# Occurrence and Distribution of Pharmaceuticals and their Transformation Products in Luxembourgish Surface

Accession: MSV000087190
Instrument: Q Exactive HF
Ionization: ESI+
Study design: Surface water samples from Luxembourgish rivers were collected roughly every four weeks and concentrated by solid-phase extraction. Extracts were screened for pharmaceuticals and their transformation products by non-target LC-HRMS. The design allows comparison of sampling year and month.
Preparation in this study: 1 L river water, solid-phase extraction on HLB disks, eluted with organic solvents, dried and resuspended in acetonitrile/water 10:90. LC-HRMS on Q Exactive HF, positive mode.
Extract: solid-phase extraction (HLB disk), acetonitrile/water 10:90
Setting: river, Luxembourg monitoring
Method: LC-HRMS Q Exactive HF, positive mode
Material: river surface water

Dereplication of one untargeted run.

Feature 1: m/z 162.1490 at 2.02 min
++++ 70-100%: m/z 162.149 [C8H20NO2+ (precursor)]
++ 10-30%: m/z 104.107 [C5H14NO+]
+ 0-10%: m/z 86.097 [C5H12N+] 59.049 [C3H7O+] 118.086 [C5H12NO2+] 60.081 [C3H10N+] 58.065 [C3H8N+] 103.039 98.060 116.071 144.066
Annotation: Composition C8H20NO2+; not identified further. Confidence 1.00.

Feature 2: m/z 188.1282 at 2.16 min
++++ 70-100%: m/z 188.128 [C9H18NO3+ (precursor)]
++ 10-30%: m/z 170.118 [C9H16NO2+] 142.123 [C8H16NO+]
+ 0-10%: m/z 152.107 [C9H14NO+] 128.071 [C6H10NO2+] 70.065 [C4H8N+] 113.083 130.087 106.065 128.107 142.087 [C7H12NO2+] 112.076 173.084 114.092 [C6H12NO+] 98.097 [C6H12N+] 100.076 [C5H10NO+] 170.093 118.061
Annotation: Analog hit: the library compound | CCCNC(C(=O)O)C(C)O | [M+H]+ | delta +26.0157 | +C2H2. So [M+H]+ of C9H17NO3. The formula is firmer than the structure.

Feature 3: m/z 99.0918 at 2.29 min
++++ 70-100%: m/z 99.092 [C5H11N2+ (precursor)]
++ 10-30%: m/z 82.065 [C5H8N+]
+ 0-10%: m/z 55.055 [C4H7+] 81.070 79.054 71.049 56.050
Annotation: Composition C5H11N2+; not identified further. Confidence 1.00.
Candidates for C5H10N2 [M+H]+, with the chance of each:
- 0.44 5-aminopentanenitrile, N#CCCCCN
- 0.56 something else
